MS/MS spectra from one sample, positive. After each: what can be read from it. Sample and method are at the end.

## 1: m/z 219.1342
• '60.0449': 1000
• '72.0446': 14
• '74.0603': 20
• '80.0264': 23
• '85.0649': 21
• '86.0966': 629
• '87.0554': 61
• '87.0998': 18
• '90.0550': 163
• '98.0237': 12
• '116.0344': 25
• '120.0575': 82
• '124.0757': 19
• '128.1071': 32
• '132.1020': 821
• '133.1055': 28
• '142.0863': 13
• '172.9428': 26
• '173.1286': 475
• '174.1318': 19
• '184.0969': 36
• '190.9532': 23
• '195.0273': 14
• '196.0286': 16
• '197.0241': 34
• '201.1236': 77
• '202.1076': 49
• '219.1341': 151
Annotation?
[M+H]+, C9H18N2O4, CC(C)CC(NC(=O)C(N)CO)C(=O)O, Serylleucine [level 2] No standard was run, so an isomer is possible. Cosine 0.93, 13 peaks. tR 34 s.
Peaks:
60.0449: C2H6NO+
86.0966: C5H12N+
87.0554: C3H7N2O+
90.0550: C3H8NO2+
128.1071: C7H14NO+
132.1020: C6H14NO2+
173.1286: C8H17N2O2+
184.0969: C9H14NO3+
201.1236: C9H17N2O3+
202.1076: C9H16NO4+
219.1341: C9H19N2O4+ precursor

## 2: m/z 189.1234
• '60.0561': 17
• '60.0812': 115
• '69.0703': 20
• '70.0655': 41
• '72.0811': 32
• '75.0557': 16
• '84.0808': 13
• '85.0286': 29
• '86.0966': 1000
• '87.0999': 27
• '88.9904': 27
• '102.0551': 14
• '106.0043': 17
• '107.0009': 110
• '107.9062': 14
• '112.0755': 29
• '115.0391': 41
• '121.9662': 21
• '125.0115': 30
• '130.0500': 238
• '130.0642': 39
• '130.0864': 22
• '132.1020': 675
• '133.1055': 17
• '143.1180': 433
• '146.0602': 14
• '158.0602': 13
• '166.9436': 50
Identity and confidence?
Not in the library, but it fragments like Gly-Val (CC(C)C(NC(=O)CN)C(=O)O) offset by +14.0157 = +CH2. Likely C8H16N2O3, observed as [M+H]+. Reads as one more CH2 (methylated form or homolog). The formula is firmer than the structure. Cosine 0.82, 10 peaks. tR 37 s.
Peaks:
69.0703: C5H9+
70.0655: C4H8N+
72.0811: C4H10N+
84.0808: C5H10N+
86.0966: C5H12N+
112.0755: C6H10NO+
130.0864: C6H12NO2+
132.1020: C6H14NO2+
143.1180: C7H15N2O+

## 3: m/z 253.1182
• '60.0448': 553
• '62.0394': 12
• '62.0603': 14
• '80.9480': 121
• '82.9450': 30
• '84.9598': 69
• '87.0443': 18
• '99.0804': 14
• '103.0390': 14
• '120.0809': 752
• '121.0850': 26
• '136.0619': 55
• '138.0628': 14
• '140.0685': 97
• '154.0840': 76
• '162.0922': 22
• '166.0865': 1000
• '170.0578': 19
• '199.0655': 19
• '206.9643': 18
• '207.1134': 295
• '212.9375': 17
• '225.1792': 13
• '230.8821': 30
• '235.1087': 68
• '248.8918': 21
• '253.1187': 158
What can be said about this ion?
C12H16N2O4, [M+H]+: Ser-phe or an isomer (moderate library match). NC(CO)C(=O)NC(Cc1ccccc1)C(=O)O. (Organic acids and derivatives / Carboxylic acids and derivatives). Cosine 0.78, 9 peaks. tR 54 s.
Peaks:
60.0448: C2H6NO+
120.0809: C8H10N+
162.0922: C10H12NO+
166.0865: C9H12NO2+
207.1134: C11H15N2O2+
235.1087: C12H15N2O3+
253.1187: C12H17N2O4+ precursor

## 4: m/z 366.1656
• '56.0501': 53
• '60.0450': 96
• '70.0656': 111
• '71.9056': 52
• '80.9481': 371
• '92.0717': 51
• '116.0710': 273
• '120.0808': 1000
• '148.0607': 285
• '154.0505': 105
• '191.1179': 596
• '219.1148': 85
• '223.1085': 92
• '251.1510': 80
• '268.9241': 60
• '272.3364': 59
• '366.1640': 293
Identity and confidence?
C17H24N3O6+; most likely C17H23N3O6 as [M+H]+. No structure assigned. (p = 0.96). tR 52 s.
Peaks:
56.0501: C3H6N+
60.0450: C2H6NO+
70.0656: C4H8N+
92.0717: C3H10NO2+
116.0710: C5H10NO2+
120.0808: C8H10N+
148.0607: C5H10NO4+
154.0505: C7H8NO3+
191.1179: C11H15N2O+
223.1085: C11H15N2O3+
366.1640: C17H24N3O6+ precursor
Ranked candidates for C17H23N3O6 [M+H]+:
Ala-Phe-Glu, CC(N)C(=O)NC(Cc1ccccc1)C(=O)NC(CCC(=O)O)C(=O)O 0.13
Phe-Ala-Glu, CC(NC(=O)C(N)Cc1ccccc1)C(=O)NC(CCC(=O)O)C(=O)O 0.07
not listed 0.80

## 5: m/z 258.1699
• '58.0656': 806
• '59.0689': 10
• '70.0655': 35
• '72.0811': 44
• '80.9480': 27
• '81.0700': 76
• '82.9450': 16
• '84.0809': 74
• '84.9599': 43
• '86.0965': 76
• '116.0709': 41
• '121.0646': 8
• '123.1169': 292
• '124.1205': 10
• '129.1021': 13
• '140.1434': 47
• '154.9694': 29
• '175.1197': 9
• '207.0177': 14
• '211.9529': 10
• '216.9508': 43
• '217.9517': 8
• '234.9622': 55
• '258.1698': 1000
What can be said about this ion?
C13H24NO4+; most likely C13H23NO4 as [M+H]+. No structure assigned. (p = 0.97). tR 40 s.
Peaks:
58.0656: C3H8N+
70.0655: C4H8N+
72.0811: C4H10N+
81.0700: C6H9+
84.0809: C5H10N+
86.0965: C5H12N+
116.0709: C5H10NO2+
123.1169: C9H15+
140.1434: C9H18N+
258.1698: C13H24NO4+ precursor
Ranked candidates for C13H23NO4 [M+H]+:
4-oxo-4-(2,2,6,6-tetramethylpiperidin-4-yl)oxybutanoic acid, CC1(C)CC(OC(=O)CCC(=O)O)CC(C)(C)N1 0.49
4-oxo-4-(1,5,6,6-tetramethylpiperidin-2-yl)oxybutanoic acid, CC1CCC(OC(=O)CCC(=O)O)N(C)C1(C)C 0.04
COC(=O)CC(=O)OC1CC(C)(C)NC(C)(C)C1 0.04
4-oxo-4-(2,2,3,3-tetramethylpiperidin-1-yl)oxybutanoic acid, CC1(C)CCCN(OC(=O)CCC(=O)O)C1(C)C 0.04
not listed 0.39

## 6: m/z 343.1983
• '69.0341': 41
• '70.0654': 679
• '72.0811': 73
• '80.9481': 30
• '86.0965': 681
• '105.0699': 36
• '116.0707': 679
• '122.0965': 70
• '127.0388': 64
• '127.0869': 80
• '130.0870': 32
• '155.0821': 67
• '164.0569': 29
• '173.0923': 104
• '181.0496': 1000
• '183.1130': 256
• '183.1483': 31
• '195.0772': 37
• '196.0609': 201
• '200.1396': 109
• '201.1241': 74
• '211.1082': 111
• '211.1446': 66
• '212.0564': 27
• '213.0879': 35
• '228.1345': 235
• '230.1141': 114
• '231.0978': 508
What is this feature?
C15H27N4O5+; most likely C15H26N4O5 as [M+H]+. No structure assigned. (p = 0.93). tR 42 s.
Peaks:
69.0341: C4H5O+
70.0654: C4H8N+
72.0811: C4H10N+
86.0965: C5H12N+
116.0707: C5H10NO2+
122.0965: C8H12N+
127.0388: C6H7O3+
127.0869: C6H11N2O+
155.0821: C7H11N2O2+
173.0923: C7H13N2O3+
181.0496: C9H9O4+
183.1130: C9H15N2O2+
196.0609: C9H10NO4+
200.1396: C9H18N3O2+
201.1241: C9H17N2O3+
211.1082: C10H15N2O3+
211.1446: C11H19N2O2+
228.1345: C10H18N3O3+
230.1141: C9H16N3O4+
231.0978: C9H15N2O5+
Ranked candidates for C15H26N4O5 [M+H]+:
Leu-Asn-Pro, CC(C)CC(N)C(=O)NC(CC(N)=O)C(=O)N1CCCC1C(=O)O 0.48
Ile-Asn-Pro, CCC(C)C(N)C(=O)NC(CC(N)=O)C(=O)N1CCCC1C(=O)O 0.03
not listed 0.49

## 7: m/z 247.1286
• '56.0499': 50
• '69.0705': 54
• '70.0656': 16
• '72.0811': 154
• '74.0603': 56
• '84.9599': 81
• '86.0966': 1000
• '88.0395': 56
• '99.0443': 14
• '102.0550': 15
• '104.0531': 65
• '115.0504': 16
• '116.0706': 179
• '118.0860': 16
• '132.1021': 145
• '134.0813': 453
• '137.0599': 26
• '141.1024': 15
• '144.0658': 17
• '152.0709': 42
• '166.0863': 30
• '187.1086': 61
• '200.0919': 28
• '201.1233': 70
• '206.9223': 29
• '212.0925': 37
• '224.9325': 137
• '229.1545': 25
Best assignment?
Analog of gamma-Glutamyl-2-aminobutyric acid (CCC(NC(=O)CCC(N)C(=O)O)C(=O)O); mass difference +14.0157, +CH2. So [M+H]+ of C10H18N2O5. Treat the relationship as a lead only. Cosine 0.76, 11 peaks. tR 47 s.
Peaks:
69.0705: C5H9+
72.0811: C4H10N+
74.0603: C3H8NO+
86.0966: C5H12N+
88.0395: C3H6NO2+
102.0550: C4H8NO2+
116.0706: C5H10NO2+
118.0860: C5H12NO2+
132.1021: C6H14NO2+
134.0813: C5H12NO3+
144.0658: C6H10NO3+
187.1086: C8H15N2O3+
201.1233: C9H17N2O3+

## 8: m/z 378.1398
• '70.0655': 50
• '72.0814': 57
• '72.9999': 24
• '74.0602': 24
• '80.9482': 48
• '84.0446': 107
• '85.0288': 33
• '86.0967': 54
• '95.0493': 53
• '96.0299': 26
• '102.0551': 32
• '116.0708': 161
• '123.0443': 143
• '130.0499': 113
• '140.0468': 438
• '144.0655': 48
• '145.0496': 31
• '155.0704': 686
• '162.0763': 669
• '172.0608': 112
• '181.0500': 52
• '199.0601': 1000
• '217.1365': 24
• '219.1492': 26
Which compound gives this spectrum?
Ion formula C15H24NO10+; adduct and structure open. Class: Tannins. (p = 1.00). tR 49 s.
Peaks:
95.0493: C6H7O+
123.0443: C7H7O2+
140.0468: C7H8O3+•
155.0704: C8H11O3+
162.0763: C6H12NO4+
172.0608: C7H10NO4+
181.0500: C9H9O4+
199.0601: C9H11O5+

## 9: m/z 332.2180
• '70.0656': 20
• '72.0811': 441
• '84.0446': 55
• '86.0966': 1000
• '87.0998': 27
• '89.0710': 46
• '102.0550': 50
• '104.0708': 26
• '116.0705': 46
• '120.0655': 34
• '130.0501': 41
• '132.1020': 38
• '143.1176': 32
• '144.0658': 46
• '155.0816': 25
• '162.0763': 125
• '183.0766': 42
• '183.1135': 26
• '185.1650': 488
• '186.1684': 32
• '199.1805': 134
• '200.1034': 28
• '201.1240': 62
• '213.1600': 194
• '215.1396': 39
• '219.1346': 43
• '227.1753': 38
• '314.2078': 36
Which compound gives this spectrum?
C15H30N3O5+; most likely C15H29N3O5 as [M+H]+. No structure assigned. (p = 0.98). tR 50 s.
Peaks:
72.0811: C4H10N+
84.0446: C4H6NO+
86.0966: C5H12N+
89.0710: C3H9N2O+
102.0550: C4H8NO2+
116.0705: C5H10NO2+
130.0501: C5H8NO3+
144.0658: C6H10NO3+
162.0763: C6H12NO4+
185.1650: C10H21N2O+
199.1805: C11H23N2O+
201.1240: C9H17N2O3+
213.1600: C11H21N2O2+
219.1346: C9H19N2O4+
Ranked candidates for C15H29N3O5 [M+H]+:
Leu-Val-Thr, CC(C)CC(N)C(=O)NC(C(=O)NC(C(=O)O)C(C)O)C(C)C 0.09
Ile-Val-Thr, CCC(C)C(N)C(=O)NC(C(=O)NC(C(=O)O)C(C)O)C(C)C 0.03
not listed 0.88

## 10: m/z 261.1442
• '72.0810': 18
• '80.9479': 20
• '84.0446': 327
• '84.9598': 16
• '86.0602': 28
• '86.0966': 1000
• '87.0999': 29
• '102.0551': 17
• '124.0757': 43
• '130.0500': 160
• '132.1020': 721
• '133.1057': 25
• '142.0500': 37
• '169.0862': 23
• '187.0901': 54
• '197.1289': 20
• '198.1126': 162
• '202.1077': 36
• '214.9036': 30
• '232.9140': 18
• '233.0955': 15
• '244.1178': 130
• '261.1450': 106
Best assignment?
[M+H]+ of gamma-Glutamylleucine (C11H20N2O5); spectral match. CC(C)CC(NC(=O)CCC(N)C(=O)O)C(=O)O Regioisomers cannot be ruled out by MS2. Class: Organic acids and derivatives > Carboxylic acids and derivatives. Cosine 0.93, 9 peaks. tR 70 s.
Peaks:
84.0446: C4H6NO+
86.0602: C4H8NO+
86.0966: C5H12N+
102.0551: C4H8NO2+
130.0500: C5H8NO3+
132.1020: C6H14NO2+
142.0500: C6H8NO3+
169.0862: C9H13O3+
198.1126: C10H16NO3+
244.1178: C11H18NO5+
261.1450: C11H21N2O5+ precursor

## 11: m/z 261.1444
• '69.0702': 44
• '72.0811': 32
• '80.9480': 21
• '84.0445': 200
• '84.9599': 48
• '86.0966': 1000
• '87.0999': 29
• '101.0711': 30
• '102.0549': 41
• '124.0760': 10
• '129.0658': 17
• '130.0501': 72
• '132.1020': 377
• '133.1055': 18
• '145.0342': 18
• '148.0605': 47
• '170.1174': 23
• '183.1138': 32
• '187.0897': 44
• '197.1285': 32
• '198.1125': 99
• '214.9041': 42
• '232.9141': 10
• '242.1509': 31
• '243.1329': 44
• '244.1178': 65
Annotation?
Level 3: C11H20N2O5 | [M+H]+ | gamma-Glutamylleucine or isomer | CC(C)CC(NC(=O)CCC(N)C(=O)O)C(=O)O. Belongs to Organic acids and derivatives / Carboxylic acids and derivatives. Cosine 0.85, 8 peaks. tR 48 s.
Peaks:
84.0445: C4H6NO+
86.0966: C5H12N+
102.0549: C4H8NO2+
130.0501: C5H8NO3+
132.1020: C6H14NO2+
170.1174: C9H16NO2+
198.1125: C10H16NO3+
243.1329: C11H19N2O4+
244.1178: C11H18NO5+

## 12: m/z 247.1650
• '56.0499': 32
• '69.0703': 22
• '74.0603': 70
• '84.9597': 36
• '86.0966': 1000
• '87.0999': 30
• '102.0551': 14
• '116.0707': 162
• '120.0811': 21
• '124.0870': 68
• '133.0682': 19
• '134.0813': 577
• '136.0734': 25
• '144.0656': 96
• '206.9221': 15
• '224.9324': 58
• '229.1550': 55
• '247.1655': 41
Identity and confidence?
C11H23N2O4+; most likely C11H22N2O4 as [M+H]+. No structure assigned. Class: Carboxylic acids and derivatives. (p = 0.99). tR 59 s.
Peaks:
74.0603: C3H8NO+
86.0966: C5H12N+
116.0707: C5H10NO2+
134.0813: C5H12NO3+
144.0656: C6H10NO3+
229.1550: C11H21N2O3+
247.1655: C11H23N2O4+ precursor
Ranked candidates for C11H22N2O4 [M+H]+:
CCC(C)C(N)C(=O)NC(C(=O)OC)C(C)O (in silico) 0.10
not listed 0.90

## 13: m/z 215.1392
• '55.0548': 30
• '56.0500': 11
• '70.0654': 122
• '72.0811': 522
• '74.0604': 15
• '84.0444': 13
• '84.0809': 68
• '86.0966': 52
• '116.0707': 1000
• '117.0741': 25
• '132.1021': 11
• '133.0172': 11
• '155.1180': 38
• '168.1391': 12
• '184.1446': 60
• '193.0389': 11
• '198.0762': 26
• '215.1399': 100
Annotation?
[M+H]+, C10H18N2O3, NC(C(=O)N1CCCC1C(=O)O)C(C)C, Valylproline [level 2] No standard was run, so an isomer is possible. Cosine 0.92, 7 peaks. tR 36 s.
Peaks:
55.0548: C4H7+
70.0654: C4H8N+ pyrrolinium (proline/pyrrolidine immonium)
72.0811: C4H10N+ valine immonium
84.0809: C5H10N+
86.0966: C5H12N+
116.0707: C5H10NO2+ (piece *N1CCCC1C(=O)O)
215.1399: C10H19N2O3+ precursor

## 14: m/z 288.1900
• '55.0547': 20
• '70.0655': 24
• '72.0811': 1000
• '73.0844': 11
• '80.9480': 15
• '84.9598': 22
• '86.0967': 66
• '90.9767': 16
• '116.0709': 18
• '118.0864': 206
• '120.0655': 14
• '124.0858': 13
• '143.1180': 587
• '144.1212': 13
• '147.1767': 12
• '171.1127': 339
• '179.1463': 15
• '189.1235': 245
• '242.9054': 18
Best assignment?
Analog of ValylIsoleucine (CCC(C)C(NC(=O)C(N)C(C)C)C(=O)O); mass difference +57.0215, +C2H3NO. That gives C13H25N3O4 ([M+H]+). The link is tentative. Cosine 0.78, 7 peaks. tR 67 s.
Peaks:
55.0547: C4H7+
70.0655: C4H8N+
72.0811: C4H10N+
86.0967: C5H12N+
116.0709: C5H10NO2+
143.1180: C7H15N2O+
189.1235: C8H17N2O3+

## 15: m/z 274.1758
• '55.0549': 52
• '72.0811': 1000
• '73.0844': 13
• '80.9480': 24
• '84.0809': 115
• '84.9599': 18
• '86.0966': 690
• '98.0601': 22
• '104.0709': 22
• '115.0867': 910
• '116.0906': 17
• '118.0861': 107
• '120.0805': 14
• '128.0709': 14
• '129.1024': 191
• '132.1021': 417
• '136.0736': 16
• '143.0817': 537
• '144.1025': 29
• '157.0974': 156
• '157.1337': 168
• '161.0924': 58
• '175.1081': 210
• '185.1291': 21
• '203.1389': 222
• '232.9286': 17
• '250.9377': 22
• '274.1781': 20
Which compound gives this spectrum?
C12H24N3O4+; most likely C12H23N3O4 as [M+H]+. No structure assigned. (p = 0.99). tR 63 s.
Peaks:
55.0549: C4H7+
72.0811: C4H10N+
84.0809: C5H10N+
86.0966: C5H12N+
115.0867: C5H11N2O+
118.0861: C5H12NO2+
129.1024: C6H13N2O+
132.1021: C6H14NO2+
143.0817: C6H11N2O2+
157.0974: C7H13N2O2+
157.1337: C8H17N2O+
161.0924: C6H13N2O3+
175.1081: C7H15N2O3+
203.1389: C9H19N2O3+
274.1781: C12H24N3O4+ precursor

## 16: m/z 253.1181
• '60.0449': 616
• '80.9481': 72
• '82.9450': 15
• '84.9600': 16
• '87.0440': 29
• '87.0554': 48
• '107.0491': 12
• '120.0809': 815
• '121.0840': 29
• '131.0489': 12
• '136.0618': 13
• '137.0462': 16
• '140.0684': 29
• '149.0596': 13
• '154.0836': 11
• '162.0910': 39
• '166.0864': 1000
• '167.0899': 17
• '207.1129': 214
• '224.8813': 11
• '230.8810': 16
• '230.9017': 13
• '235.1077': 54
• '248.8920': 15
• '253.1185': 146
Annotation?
Formula C12H16N2O4, ion [M+H]+. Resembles Ser-phe (C(=O)(O)C(Cc1ccccc1)NC(=O)C(N)CO) but not peak for peak; possibly an isomer. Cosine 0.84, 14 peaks. tR 43 s.
Peaks:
60.0449: C2H6NO+
87.0554: C3H7N2O+
120.0809: C8H10N+
131.0489: C9H7O+
149.0596: C9H9O2+
162.0910: C10H12NO+
166.0864: C9H12NO2+
207.1129: C11H15N2O2+
235.1077: C12H15N2O3+
253.1185: C12H17N2O4+ precursor

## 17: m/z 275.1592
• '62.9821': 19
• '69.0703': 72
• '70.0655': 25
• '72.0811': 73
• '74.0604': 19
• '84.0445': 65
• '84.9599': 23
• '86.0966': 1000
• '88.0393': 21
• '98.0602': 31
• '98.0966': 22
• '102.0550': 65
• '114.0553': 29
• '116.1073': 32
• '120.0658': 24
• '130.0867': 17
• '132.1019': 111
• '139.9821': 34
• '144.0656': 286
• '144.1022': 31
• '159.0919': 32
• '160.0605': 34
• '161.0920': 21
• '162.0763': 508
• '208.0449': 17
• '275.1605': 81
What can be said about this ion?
Level 3: related to the [M+H]+ ion of Leu-Glu, CC(C)CC(N)C(=O)NC(CCC(=O)O)C(=O)O, with +CH2 (+14.0157 Da). Formula C12H22N2O5, [M+H]+. Reads as one more CH2 (methylated form or homolog). The scaffold is a hypothesis. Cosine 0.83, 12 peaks. tR 71 s.
Peaks:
69.0703: C5H9+
70.0655: C4H8N+
72.0811: C4H10N+
74.0604: C3H8NO+
84.0445: C4H6NO+
86.0966: C5H12N+
98.0602: C5H8NO+
98.0966: C6H12N+
102.0550: C4H8NO2+
130.0867: C6H12NO2+
132.1019: C6H14NO2+
144.0656: C6H10NO3+
144.1022: C7H14NO2+
161.0920: C6H13N2O3+
162.0763: C6H12NO4+
275.1605: C12H23N2O5+ precursor

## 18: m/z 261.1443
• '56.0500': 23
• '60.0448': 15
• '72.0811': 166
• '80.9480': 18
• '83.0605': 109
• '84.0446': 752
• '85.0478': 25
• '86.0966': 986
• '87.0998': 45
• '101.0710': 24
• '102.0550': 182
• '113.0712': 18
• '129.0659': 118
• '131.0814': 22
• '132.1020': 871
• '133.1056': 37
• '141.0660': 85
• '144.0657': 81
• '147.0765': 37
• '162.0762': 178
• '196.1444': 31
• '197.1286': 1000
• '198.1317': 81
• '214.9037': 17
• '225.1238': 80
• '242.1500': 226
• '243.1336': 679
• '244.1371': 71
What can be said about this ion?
C11H21N2O5+; most likely C11H20N2O5 as [M+H]+. No structure assigned. Class: Carboxylic acids and derivatives. (p = 0.98). tR 38 s.
Peaks:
72.0811: C4H10N+
83.0605: C4H7N2+
84.0446: C4H6NO+
86.0966: C5H12N+
102.0550: C4H8NO2+
129.0659: C5H9N2O2+
132.1020: C6H14NO2+
141.0660: C6H9N2O2+
144.0657: C6H10NO3+
162.0762: C6H12NO4+
197.1286: C10H17N2O2+
225.1238: C11H17N2O3+
243.1336: C11H19N2O4+
Ranked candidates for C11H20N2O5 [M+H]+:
glutamylisoleucine, CCC(C)C(NC(=O)C(N)CCC(=O)O)C(=O)O 0.43
Glu-Leu, CC(C)CC(NC(=O)C(N)CCC(=O)O)C(=O)O 0.03
gamma-Glu-Ile, CCC(C)C(NC(=O)CCC(N)C(=O)O)C(=O)O 0.03
not listed 0.51

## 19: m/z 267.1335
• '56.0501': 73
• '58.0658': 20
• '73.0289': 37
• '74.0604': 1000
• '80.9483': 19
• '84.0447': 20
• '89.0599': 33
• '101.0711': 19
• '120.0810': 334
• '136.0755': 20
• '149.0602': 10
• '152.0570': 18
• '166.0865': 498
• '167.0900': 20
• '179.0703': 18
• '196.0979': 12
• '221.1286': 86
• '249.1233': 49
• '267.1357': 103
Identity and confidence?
Neutral formula C13H18N2O4 ([M+H]+); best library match H-Thr-Phe-OH, SMILES CC(O)C(N)C(=O)NC(Cc1ccccc1)C(=O)O. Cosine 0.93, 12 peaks. tR 64 s.
Peaks:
56.0501: C3H6N+
58.0658: C3H8N+
73.0289: C3H5O2+
74.0604: C3H8NO+
84.0447: C4H6NO+
101.0711: C4H9N2O+
120.0810: C8H10N+ phenylalanine immonium
136.0755: C8H10NO+
149.0602: C9H9O2+ (piece *C(Cc1ccccc1)C(=O)O)
166.0865: C9H12NO2+ (piece *NC(Cc1ccccc1)C(=O)O)
221.1286: C12H17N2O2+
249.1233: C13H17N2O3+
267.1357: C13H19N2O4+ precursor

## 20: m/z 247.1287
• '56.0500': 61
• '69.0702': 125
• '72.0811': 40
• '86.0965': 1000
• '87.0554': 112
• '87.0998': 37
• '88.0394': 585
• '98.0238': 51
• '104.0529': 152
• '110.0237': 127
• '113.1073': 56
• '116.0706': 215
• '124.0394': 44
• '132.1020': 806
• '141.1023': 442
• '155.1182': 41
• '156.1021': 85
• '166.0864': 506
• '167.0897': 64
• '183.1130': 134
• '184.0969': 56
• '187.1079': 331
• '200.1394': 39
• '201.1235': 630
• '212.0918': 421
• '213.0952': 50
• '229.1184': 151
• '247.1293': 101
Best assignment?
aspartylleucine, C10H18N2O5, [M+H]+, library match (level 2). SMILES CC(C)CC(NC(=O)C(N)CC(=O)O)C(=O)O Stereochemistry is not determined. tR 36 s.
Peaks:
56.0500: C3H6N+
69.0702: C5H9+
72.0811: C4H10N+
86.0965: C5H12N+
87.0554: C3H7N2O+
88.0394: C3H6NO2+
98.0238: C4H4NO2+
110.0237: C5H4NO2+
113.1073: C6H13N2+
116.0706: C5H10NO2+
124.0394: C6H6NO2+
132.1020: C6H14NO2+
141.1023: C7H13N2O+
155.1182: C8H15N2O+
156.1021: C8H14NO2+
166.0864: C9H12NO2+
183.1130: C9H15N2O2+
184.0969: C9H14NO3+
187.1079: C8H15N2O3+
201.1235: C9H17N2O3+
212.0918: C10H14NO4+
229.1184: C10H17N2O4+
247.1293: C10H19N2O5+ precursor

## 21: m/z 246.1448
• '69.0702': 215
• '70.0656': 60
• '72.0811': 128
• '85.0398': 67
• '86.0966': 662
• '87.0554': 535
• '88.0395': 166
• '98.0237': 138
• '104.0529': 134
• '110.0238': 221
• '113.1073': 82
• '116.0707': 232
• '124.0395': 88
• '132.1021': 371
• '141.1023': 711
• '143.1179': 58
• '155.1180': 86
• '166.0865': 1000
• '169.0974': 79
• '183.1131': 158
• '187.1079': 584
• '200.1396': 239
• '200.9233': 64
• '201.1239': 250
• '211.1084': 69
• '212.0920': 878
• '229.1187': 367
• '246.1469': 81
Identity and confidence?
C10H20N3O4+; most likely C10H19N3O4 as [M+H]+. No structure assigned. Class: Carboxylic acids and derivatives. (p = 0.97). tR 33 s.
Peaks:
69.0702: C5H9+
70.0656: C4H8N+
72.0811: C4H10N+
85.0398: C3H5N2O+
86.0966: C5H12N+
87.0554: C3H7N2O+
88.0395: C3H6NO2+
98.0237: C4H4NO2+
110.0238: C5H4NO2+
113.1073: C6H13N2+
116.0707: C5H10NO2+
124.0395: C6H6NO2+
132.1021: C6H14NO2+
141.1023: C7H13N2O+
143.1179: C7H15N2O+
155.1180: C8H15N2O+
166.0865: C9H12NO2+
169.0974: C8H13N2O2+
183.1131: C9H15N2O2+
187.1079: C8H15N2O3+
200.1396: C9H18N3O2+
201.1239: C9H17N2O3+
211.1084: C10H15N2O3+
229.1187: C10H17N2O4+
246.1469: C10H20N3O4+ precursor
Ranked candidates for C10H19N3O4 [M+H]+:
Asparaginyl-Isoleucine, CCC(C)C(NC(=O)C(N)CC(N)=O)C(=O)O 0.18
Asn-Leu, CC(C)CC(NC(=O)C(N)CC(N)=O)C(=O)O 0.04
not listed 0.78

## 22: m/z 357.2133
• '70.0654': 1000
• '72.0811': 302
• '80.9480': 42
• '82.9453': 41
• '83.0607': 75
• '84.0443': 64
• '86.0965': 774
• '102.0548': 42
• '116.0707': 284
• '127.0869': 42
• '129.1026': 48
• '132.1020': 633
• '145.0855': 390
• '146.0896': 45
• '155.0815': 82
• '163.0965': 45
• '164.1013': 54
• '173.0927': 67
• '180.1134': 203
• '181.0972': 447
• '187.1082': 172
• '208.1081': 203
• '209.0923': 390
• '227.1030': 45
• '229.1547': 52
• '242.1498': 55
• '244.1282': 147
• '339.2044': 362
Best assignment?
C16H29N4O5+; most likely C16H28N4O5 as [M+H]+. No structure assigned. (p = 0.97). tR 69 s.
Peaks:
70.0654: C4H8N+
72.0811: C4H10N+
83.0607: C4H7N2+
84.0443: C4H6NO+
86.0965: C5H12N+
102.0548: C4H8NO2+
116.0707: C5H10NO2+
127.0869: C6H11N2O+
129.1026: C6H13N2O+
132.1020: C6H14NO2+
145.0855: C7H13O3+
155.0815: C7H11N2O2+
163.0965: C7H15O4+
173.0927: C7H13N2O3+
180.1134: C9H14N3O+
181.0972: C9H13N2O2+
187.1082: C8H15N2O3+
208.1081: C10H14N3O2+
209.0923: C10H13N2O3+
227.1030: C10H15N2O4+
229.1547: C11H21N2O3+
242.1498: C11H20N3O3+
244.1282: C10H18N3O4+
339.2044: C16H27N4O4+

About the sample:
Source given for the study: environmental samples
Mass spectrometer: Q Exactive
Preparation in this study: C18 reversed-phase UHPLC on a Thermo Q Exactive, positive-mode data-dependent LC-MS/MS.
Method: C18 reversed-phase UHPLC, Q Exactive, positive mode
Title: EMP 500 Metabolomics
